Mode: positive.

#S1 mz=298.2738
strong (>30%): 57.071 [C4H9+] 69.071 [C5H9+] 71.086 [C5H11+] 81.070 [C6H9+] 83.086 [C6H11+] 95.086 [C7H11+] 97.102 [C7H13+] 109.101 [C8H13+] 111.117 [C8H15+] 123.117 [C9H15+] 245.226 263.237
medium (5-30%): 55.055 [C4H7+] 133.101 [C10H13+]
Interpretation: Composition C18H36NO2+; not identified further. Confidence 1.00. Elutes at 4.6 min.

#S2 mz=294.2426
strong (>30%): 71.086 [C5H11+] 81.070 [C6H9+] 89.060 90.977 95.086 [C7H11+] 99.081 [C6H11O+] 121.101 [C9H13+] 135.117 [C10H15+] 151.096 158.964 161.133 [C12H17+] 179.143 [C12H19O+] 277.216 [C18H29O2+ (loss of NH3)]
medium (5-30%): 93.070 [C7H9+]
Interpretation: Composition C18H32NO2+; not identified further. Confidence 1.00. Elutes at 5.1 min.

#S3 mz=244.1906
strong (>30%): 180.175 [C12H22N+ (loss of CH2O2 + H2O)] 226.180 [C13H24NO2+ (loss of H2O)]
medium (5-30%): 81.070 [C6H9+] 83.086 [C6H11+] 95.086 [C7H11+] 97.102 [C7H13+] 107.086 [C8H11+] 121.101 [C9H13+] 163.148 [C12H19+ (loss of CH7NO3)] 173.132 [C13H17+ (loss of H9NO3)] 181.158 [C12H21O+ (loss of CH5NO2)] 208.169 [C13H22NO+ (loss of 2 H2O)] 227.183
weak (<5%): 198.185
Interpretation: C13H26NO3+; most likely C13H25NO3 as [M+H]+. No structure assigned. Confidence 0.97. Elutes at 3.8 min.
Chance of each structure for C13H25NO3 [M+H]+: 13-amino-13-oxotridecanoic acid, NC(=O)CCCCCCCCCCCC(=O)O (in silico) (21%); not listed (79%)

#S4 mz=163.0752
strong (>30%): 105.034 [C7H5O+ (loss of C3H6O)]
medium (5-30%): 59.061 62.982 82.014 83.061 100.025 106.037 113.964 124.087 148.087 163.075 [C10H11O2+ precursor]
weak (<5%): 118.002 147.836
Interpretation: Composition C10H11O2+; not identified further. Confidence 0.99. Elutes at 5.6 min.
Chance of each structure: Benzoylacetone, CC(=O)CC(=O)c1ccccc1 as [M+H]+ (41%); Allyl benzoate, C=CCOC(=O)c1ccccc1 as [M+H]+ (6%); 3-hydroxypropyl benzoate, O=C(OCCCO)c1ccccc1 as [M+H-H2O]+ (3%); not listed (50%)

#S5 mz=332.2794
strong (>30%): 57.071 [C4H9+] 67.055 [C5H7+] 71.086 [C5H11+] 81.070 [C6H9+] 93.070 [C7H9+] 95.086 [C7H11+] 107.086 [C8H11+] 109.102 [C8H13+] 121.101 [C9H13+] 135.117 [C10H15+] 172.133 [C9H18NO2+] 261.221 [C18H29O+ (loss of H9NO3)] 279.232 [C18H31O2+ (loss of 2 H2O + NH3)] 296.258 [C18H34NO2+ (loss of 2 H2O)]
Interpretation: Composition C18H38NO4+; not identified further. Confidence 1.00. Elutes at 4.1 min.

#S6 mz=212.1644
strong (>30%): 67.055 [C5H7+] 69.071 [C5H9+] 81.070 [C6H9+] 83.086 [C6H11+] 93.070 [C7H9+] 95.086 [C7H11+] 107.086 [C8H11+] 133.101 [C10H13+ (loss of C2H9NO2)] 135.117 [C10H15+ (loss of C2H7NO2)] 149.132 [C11H17+ (loss of CH5NO2)] 159.117 [C12H15+ (loss of 2 H2O + NH3)] 195.138 212.164 [C12H22NO2+ precursor]
medium (5-30%): 121.101 [C9H13+ (loss of C3H9NO2)]
Interpretation: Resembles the [M+H-H2O]+ spectrum of Dodecanedioic acid (O=C(O)CCCCCCCCCCC(=O)O, m/z 213.1485); the precursor differs by +HN -O. That gives C12H22NO2+. The formula is firmer than the structure. Elutes at 3.5 min.

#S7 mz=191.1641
strong (>30%): 59.050 [C3H7O+] 128.019
medium (5-30%): 57.071 [C4H9+] 105.963 110.009
weak (<5%): 58.074 100.025 107.960 119.049 129.020 146.030
Interpretation: C10H23O3+; most likely C10H22O3 as [M+H]+. No structure assigned. Confidence 0.92. Elutes at 3.7 min.
Chance of each structure for C10H22O3 [M+H]+: 1-(1-butoxypropan-2-yloxy)propan-2-ol, CCCCOCC(C)OCC(C)O (27%); 2-(2-butoxypropoxy)propan-1-ol, CCCCOC(C)COC(C)CO (5%); 3-(3-butoxypropoxy)propan-1-ol, CCCCOCCCOCCCO (in silico) (3%); 1-(2-butoxypropoxy)propan-2-ol, CCCCOC(C)COCC(C)O (3%); not listed (62%)

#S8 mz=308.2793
strong (>30%): 71.086 [C5H11+] 89.060 90.977 151.096 [C6H15O4+]
medium (5-30%): 57.071 [C4H9+] 60.045 69.071 [C5H9+] 80.949 83.086 [C6H11+] 85.102 [C6H13+] 91.887 133.086 268.299 291.253 [C16H35O4+ (loss of NH3)]
Interpretation: C16H38NO4+; most likely C16H34O4 as [M+NH4]+. No structure assigned. Confidence 0.96. Elutes at 5.4 min.
Chance of each structure for C16H34O4 [M+NH4]+: 2-[2-(2-decoxyethoxy)ethoxy]ethanol, CCCCCCCCCCOCCOCCOCCO (49%); 2-[2-[2-(8-methylnonoxy)ethoxy]ethoxy]ethanol, CC(C)CCCCCCCOCCOCCOCCO (14%); 2-[2-[2-(3-methylnonoxy)ethoxy]ethoxy]ethanol, CCCCCCC(C)CCOCCOCCOCCO (6%); 2-[2-[2-(7-methylnonoxy)ethoxy]ethoxy]ethanol, CCC(C)CCCCCCOCCOCCOCCO (4%); not listed (27%)

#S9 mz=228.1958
strong (>30%): 81.070 [C6H9+] 83.086 [C6H11+] 95.086 [C7H11+] 109.101 [C8H13+] 175.148 [C13H19+ (loss of 2 H2O + NH3)]
medium (5-30%): 55.055 [C4H7+] 67.055 [C5H7+] 69.071 [C5H9+] 93.070 [C7H9+] 97.102 [C7H13+] 119.086 [C9H11+] 133.101 [C10H13+ (loss of C3H13NO2)] 147.117 [C11H15+ (loss of C2H11NO2)] 193.159 [C13H21O+ (loss of H2O + NH3)]
Interpretation: Composition C13H26NO2+; not identified further. Confidence 1.00. Elutes at 4.2 min.

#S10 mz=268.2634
strong (>30%): 228.232 [C14H30NO+ (loss of C3H4)] 268.263 [C17H34NO+ precursor]
medium (5-30%): 55.055 [C4H7+] 57.071 [C4H9+] 60.045 [C2H6NO+] 69.071 [C5H9+] 71.086 [C5H11+] 80.948 83.086 [C6H11+] 90.977 111.117 [C8H15+] 121.101 [C9H13+] 226.253 [C15H32N+ (loss of C2H2O)] 229.236
Interpretation: Composition C17H34NO+; not identified further. Confidence 0.99. Elutes at 5.9 min.

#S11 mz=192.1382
strong (>30%): 119.049 [C8H7O+ (loss of C4H11N)] 192.138 [C12H18NO+ precursor]
medium (5-30%): 100.076 [C5H10NO+ (loss of C7H8)] 120.053 128.019
weak (<5%): 72.045 109.065 110.009
Interpretation: Composition C12H18NO+; not identified further. Confidence 1.00. Elutes at 4.0 min.

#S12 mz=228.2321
strong (>30%): 228.232 [C14H30NO+ precursor]
medium (5-30%): 57.071 [C4H9+] 88.076 [C4H10NO+] 102.092 [C5H12NO+]
weak (<5%): 69.071 [C5H9+] 71.086 [C5H11+] 74.061 [C3H8NO+] 83.086 [C6H11+] 85.102 [C6H13+] 95.086 [C7H11+] 116.107 [C6H14NO+] 119.975 130.123 [C7H16NO+ (loss of C7H14)] 163.965
Interpretation: [M+H]+ of C14H29NO: Tetradecanamide, CCCCCCCCCCCCCC(N)=O, or an isomer much like it. Confidence 0.93. Elutes at 5.8 min.
Chance of each structure for C14H29NO [M+H]+: Tetradecanamide, CCCCCCCCCCCCCC(N)=O (93%); not listed (7%)

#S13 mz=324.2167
strong (>30%): 149.023 [C8H5O3+]
medium (5-30%): 57.071 [C4H9+] 69.071 [C5H9+] 80.948 83.086 [C6H11+] 91.888 107.967 150.027 205.086
weak (<5%): 60.045 81.071 [C6H9+] 111.117 [C8H15+] 154.123 [C9H16NO+] 171.149
Interpretation: C18H30NO4+; most likely C18H26O4 as [M+NH4]+. No structure assigned. Confidence 0.92. Elutes at 5.8 min.

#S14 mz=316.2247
strong (>30%): 316.225 [C18H31NNaO2+ precursor]
medium (5-30%): 83.086 [C6H11+] 109.101 [C8H13+] 149.060 [C9H9O2+] 150.063 225.043 226.043
weak (<5%): 57.071 [C4H9+] 69.071 [C5H9+] 95.086 [C7H11+] 97.102 [C7H13+] 223.064 225.061 300.061
Interpretation: Composition C18H31NNaO2+; not identified further. This ion alone may not settle the call. Confidence 0.98. Elutes at 5.1 min.

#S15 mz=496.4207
strong (>30%): 89.060 133.086 283.175 [C12H27O7+]
medium (5-30%): 177.112
weak (<5%): 71.086 90.064 134.089 195.123 239.149 284.178
Interpretation: C26H58NO7+; most likely C26H54O7 as [M+NH4]+. No structure assigned. Confidence 0.91. Elutes at 6.6 min.
Chance of each structure for C26H54O7 [M+NH4]+: 3,6,9,12,15,18-Hexaoxadotriacontan-1-ol, CCCCCCCCCCCCCCOCCOCCOCCOCCOCCOCCO (30%); CCCCCCCCCCCCC(C)OCCOCCOCCOCCOCCOCCO (in silico) (7%); not listed (63%)

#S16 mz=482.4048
strong (>30%): 89.060 133.086 283.175 [C12H27O7+]
medium (5-30%): 177.112
weak (<5%): 80.948 87.045 90.064 134.089 148.822 158.964 187.232 195.123 284.179
Interpretation: C25H56NO7+; most likely C25H52O7 as [M+NH4]+. No structure assigned. Likely class: Organooxygen compounds. Confidence 0.91. Elutes at 6.2 min.
Chance of each structure for C25H52O7 [M+NH4]+: CCCCCCCCCCCCCOCCOCCOCCOCCOCCOCCO (28%); CCCCCCCCCCCC(C)OCCOCCOCCOCCOCCOCCO (in silico) (6%); not listed (66%)

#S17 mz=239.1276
strong (>30%): 59.050 [C3H7O+] 105.034 [C7H5O+] 163.075 [C10H11O2+ (loss of C3H8O2)]
medium (5-30%): 57.034 [C3H5O+] 69.071 [C5H9+] 95.086 [C7H11+] 100.112 106.037 123.081 [C8H11O+] 164.078 198.221
weak (<5%): 89.060 [C4H9O2+] 121.102 [C9H13+] 167.154
Interpretation: C13H19O4+; most likely C13H18O4 as [M+H]+. No structure assigned. Likely class: Benzene and substituted derivatives. Confidence 0.97. Elutes at 3.9 min.
Chance of each structure for C13H18O4 [M+H]+: 1-(1-hydroxypropan-2-yloxy)propan-2-yl benzoate, CC(CO)OCC(C)OC(=O)c1ccccc1 (5%); 3-(3-hydroxypropoxy)propyl benzoate, O=C(OCCCOCCCO)c1ccccc1 (4%); 1-(2-hydroxypropoxy)propan-2-yl benzoate, CC(O)COCC(C)OC(=O)c1ccccc1 (3%); not listed (88%)

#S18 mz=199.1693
strong (>30%): 69.071 [C5H9+] 111.117 [C8H15+ (loss of C4H8O2)] 128.951
medium (5-30%): 62.982 74.097 81.070 [C6H9+] 88.969 90.977 95.086 [C7H11+] 131.974 135.945 146.961 158.961 159.969
Interpretation: C12H23O2+; most likely C12H22O2 as [M+H]+. No structure assigned. Confidence 0.98. Elutes at 6.1 min.

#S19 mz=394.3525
strong (>30%): 89.060 133.086 195.123 [C8H19O5+]
medium (5-30%): 107.071 [C4H11O3+] 151.096 [C6H15O4+] 196.126
weak (<5%): 54.901 66.956 85.065 [C5H9O+] 90.064 90.977 121.102 166.215 271.696
Interpretation: C21H48NO5+; most likely C21H44O5 as [M+NH4]+. No structure assigned. Confidence 0.97. Elutes at 6.3 min.
Chance of each structure for C21H44O5 [M+NH4]+: 2-[2-[2-(2-tridecoxyethoxy)ethoxy]ethoxy]ethanol, CCCCCCCCCCCCCOCCOCCOCCOCCO (13%); 2-[2-[2-(2-tridecan-7-yloxyethoxy)ethoxy]ethoxy]ethanol, CCCCCCC(CCCCCC)OCCOCCOCCOCCO (6%); CCCCCCCCCCCC(C)OCCOCCOCCOCCO (in silico) (4%); not listed (77%)

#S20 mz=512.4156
strong (>30%): 89.060 [C4H9O2+] 133.086 [C6H13O3+]
medium (5-30%): 134.089 177.112 [C8H17O4+] 327.201
weak (<5%): 73.065 90.064 91.887 131.070 221.139 239.149 [C10H23O6+] 283.175 328.205 500.954
Interpretation: C26H58NO8+; most likely C26H54O8 as [M+NH4]+. No structure assigned. Likely class: Organooxygen compounds. Confidence 0.95. Elutes at 5.9 min.
Chance of each structure for C26H54O8 [M+NH4]+: Dodecylheptaglycol, CCCCCCCCCCCCOCCOCCOCCOCCOCCOCCOCCO (30%); CCCCCCCCCCC(C)OCCOCCOCCOCCOCCOCCOCCO (in silico) (5%); not listed (65%)

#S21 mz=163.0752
strong (>30%): 105.034 [C7H5O+ (loss of C3H6O)]
medium (5-30%): 57.071 82.014 89.060 100.025 106.037 123.040 139.982 140.030 163.075 [C10H11O2+ precursor]
weak (<5%): 55.055 [C4H7+] 62.983 83.061 116.966
Interpretation: Composition C10H11O2+; not identified further. Confidence 0.94. Elutes at 3.8 min.
Chance of each structure: 3-hydroxypropyl benzoate, O=C(OCCCO)c1ccccc1 as [M+H-H2O]+ (5%); Benzoylacetone, CC(=O)CC(=O)c1ccccc1 as [M+H]+ (5%); Allyl benzoate, C=CCOC(=O)c1ccccc1 as [M+H]+ (4%); not listed (86%)

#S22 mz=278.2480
strong (>30%): 67.055 [C5H7+] 69.071 [C5H9+] 80.948 81.070 [C6H9+] 83.086 [C6H11+] 95.086 [C7H11+] 109.101 [C8H13+] 123.117 [C9H15+] 245.226 263.237
medium (5-30%): 57.071 [C4H9+] 97.102 [C7H13+] 133.101 [C10H13+] 135.117 [C10H15+]
Interpretation: Composition C18H32NO+; not identified further. Confidence 0.96. Elutes at 5.1 min.

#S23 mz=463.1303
strong (>30%): 223.064 225.043 299.061 [C16H13NO3S+•]
medium (5-30%): 73.047 91.058 [C4H11S+] 149.045 167.055 224.063 227.022 281.051 [C16H11NO2S+•] 283.030 285.009 300.062 355.070 [C19H10F3N2O2+]
Interpretation: [M+H-2H2O]+ of C23H25F3N2O5S; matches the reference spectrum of CC1CN(c2ccc(OC(F)(F)F)cc2)CC(C)N1S(=O)(=O)c1cccc2c1CC(C(=O)O)C2. Elutes at 6.4 min.

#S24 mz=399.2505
strong (>30%): 55.055 [C4H7+] 57.071 [C4H9+ (piece *CCCC)] 83.086 [C6H11+] 199.073 [C6H16O5P+] 299.162 [C12H28O6P+ (piece *OP(=O)(OCCOCCCC)OCCOCCCC)]
medium (5-30%): 59.050 [C3H7O+] 98.985 [H4O4P+] 101.096 [C6H13O+ (piece *CCOCCCC)] 125.000 [C2H6O4P+] 143.010 [C2H8O5P+] 200.076 399.251 [C18H40O7P+ precursor]
weak (<5%): 128.954 300.165
Interpretation: [M+H]+ of C18H39O7P: Tri(butoxyethyl)phosphate, CCCCOCCOP(=O)(OCCOCCCC)OCCOCCCC. Confidence 0.97. Elutes at 5.6 min.
Chance of each structure for C18H39O7P [M+H]+: Tri(butoxyethyl)phosphate, CCCCOCCOP(=O)(OCCOCCCC)OCCOCCCC (97%); not listed (3%)

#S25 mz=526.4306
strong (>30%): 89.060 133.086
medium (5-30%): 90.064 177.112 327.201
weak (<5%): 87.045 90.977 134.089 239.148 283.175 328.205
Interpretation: C27H60NO8+; most likely C27H56O8 as [M+NH4]+. No structure assigned. Confidence 0.98. Elutes at 6.2 min.
Chance of each structure for C27H56O8 [M+NH4]+: CCCCCCCCCCCCCOCCOCCOCCOCCOCCOCCOCCO (19%); CCCCCCCCCCCC(C)OCCOCCOCCOCCOCCOCCOCCO (in silico) (10%); not listed (71%)

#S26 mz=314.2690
strong (>30%): 57.071 [C4H9+] 71.086 [C5H11+] 81.070 [C6H9+] 95.086 [C7H11+] 109.102 [C8H13+] 121.101 [C9H13+] 123.117 [C9H15+] 141.091 [C8H13O2+] 141.127 [C9H17O+] 158.118 [C8H16NO2+] 159.102 [C8H15O3+] 279.232 [C18H31O2+ (loss of H2O + NH3)] 296.259 [C18H34NO2+ (loss of H2O)]
medium (5-30%): 67.055 [C5H7+]
Interpretation: Composition C18H36NO3+; not identified further. Confidence 1.00. Elutes at 4.7 min.

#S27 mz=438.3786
strong (>30%): 89.060 133.086 239.149 [C10H23O6+]
medium (5-30%): 134.089 151.097 [C6H15O4+] 177.112
weak (<5%): 57.071 71.086 90.064 90.977 107.967 158.964 195.123 240.152
Interpretation: C23H52NO6+; most likely C23H48O6 as [M+NH4]+. No structure assigned. Confidence 0.90. Elutes at 6.3 min.
Chance of each structure for C23H48O6 [M+NH4]+: 2-[2-[2-[2-(2-tridecoxyethoxy)ethoxy]ethoxy]ethoxy]ethanol, CCCCCCCCCCCCCOCCOCCOCCOCCOCCO (13%); CCCCCCCCCCCC(C)OCCOCCOCCOCCOCCO (in silico) (8%); CCCCCCCC(CCCCC)OCCOCCOCCOCCOCCO (3%); not listed (76%)

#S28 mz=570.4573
strong (>30%): 89.060 [C4H9O2+] 133.086 [C6H13O3+]
medium (5-30%): 90.064 177.112 [C8H17O4+] 371.228 [C16H35O9+]
weak (<5%): 87.045 [C4H7O2+] 134.089 283.175 372.231
Interpretation: C29H64NO9+; most likely C29H60O9 as [M+NH4]+. No structure assigned. Confidence 0.96. Elutes at 6.2 min.
Chance of each structure for C29H60O9 [M+NH4]+: CCCCCCCCCCCC(C)OCCOCCOCCOCCOCCOCCOCCOCCO (26%); CCCCCCCCCCCCCOCCOCCOCCOCCOCCOCCOCCOCCO (14%); CCCCCCCCCCC(CC)OCCOCCOCCOCCOCCOCCOCCOCCO (in silico) (4%); CCCCCCC(CCCCCC)OCCOCCOCCOCCOCCOCCOCCOCCO (in silico) (3%); not listed (53%)

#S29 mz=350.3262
strong (>30%): 89.060 151.096 [C6H15O4+]
medium (5-30%): 81.019 [CH5O4+] 90.977 109.101 [C8H13+] 133.086
weak (<5%): 57.071 97.102 151.841 152.100 202.111 234.129 239.222 283.135
Interpretation: C19H44NO4+; most likely C19H40O4 as [M+NH4]+. No structure assigned. Likely class: Organooxygen compounds. Confidence 0.93. Elutes at 6.3 min.
Chance of each structure for C19H40O4 [M+NH4]+: 2-[2-(2-tridecoxyethoxy)ethoxy]ethanol, CCCCCCCCCCCCCOCCOCCOCCO (50%); 2-[2-(2-tridecan-2-yloxyethoxy)ethoxy]ethanol, CCCCCCCCCCCC(C)OCCOCCOCCO (9%); not listed (41%)

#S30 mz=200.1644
strong (>30%): 67.055 [C5H7+] 81.070 [C6H9+] 85.065 [C5H9O+] 95.086 [C7H11+] 147.117 [C11H15+ (loss of 2 H2O + NH3)] 165.127 [C11H17O+ (loss of H2O + NH3)]
medium (5-30%): 69.071 [C5H9+] 71.050 [C4H7O+] 105.070 [C8H9+ (loss of C3H13NO2)] 123.117 [C9H15+ (loss of C2H7NO2)] 128.143 128.951 131.974 183.138 [C11H19O2+ (loss of NH3)]
Interpretation: Composition C11H22NO2+; not identified further. Confidence 0.96. Elutes at 3.4 min.

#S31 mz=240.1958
strong (>30%): 81.070 [C6H9+] 95.086 [C7H11+] 100.113 109.102 [C8H13+] 121.101 [C9H13+]
medium (5-30%): 67.055 [C5H7+] 69.071 [C5H9+] 83.086 [C6H11+] 107.086 [C8H11+] 177.164 [C13H21+ (loss of CH5NO2)] 187.148 [C14H19+ (loss of 2 H2O + NH3)] 198.222 223.169 [C14H23O2+ (loss of NH3)] 240.196 [C14H26NO2+ precursor]
Interpretation: Composition C14H26NO2+; not identified further. Confidence 0.99. Elutes at 4.2 min.

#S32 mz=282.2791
strong (>30%): 69.071 [C5H9+] 83.086 [C6H11+] 97.102 [C7H13+] 240.268 282.279 [C18H36NO+ precursor]
medium (5-30%): 55.055 [C4H7+] 57.071 [C4H9+] 60.045 [C2H6NO+] 71.086 [C5H11+] 85.065 [C5H9O+] 89.120 111.117 [C8H15+] 125.132 [C9H17+] 241.272
Interpretation: Composition C18H36NO+; not identified further. Confidence 1.00. Elutes at 4.9 min.
Chance of each structure: N-[(E)-hexadec-2-enyl]acetamide, CCCCCCCCCCCCCC=CCNC(C)=O as [M+H]+ (26%); N-[(2S,3R)-3-hydroxyhexadecan-2-yl]acetamide, CCCCCCCCCCCCCC(O)C(C)NC(C)=O as [M+H-H2O]+ (8%); not listed (66%)

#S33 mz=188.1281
strong (>30%): 55.055 [C4H7+] 97.102 [C7H13+ (loss of C2H5NO3)] 125.096 [C8H13O+ (loss of CH5NO2)]
medium (5-30%): 67.055 [C5H7+] 69.071 [C5H9+] 79.055 [C6H7+] 83.086 [C6H11+] 98.105 106.905 107.086 [C8H11+ (loss of CH7NO3)] 121.973 126.100 142.123 [C8H16NO+ (loss of CH2O2)] 171.102 [C9H15O3+ (loss of NH3)]
Interpretation: C9H18NO3+; most likely C9H17NO3 as [M+H]+. No structure assigned. Confidence 0.91. Elutes at 6.0 min.

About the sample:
Mass spectrometer: Q Exactive
Study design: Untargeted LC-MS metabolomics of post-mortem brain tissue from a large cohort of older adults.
Run details: run type: blank
Study: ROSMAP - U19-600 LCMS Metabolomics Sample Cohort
Keywords: brain
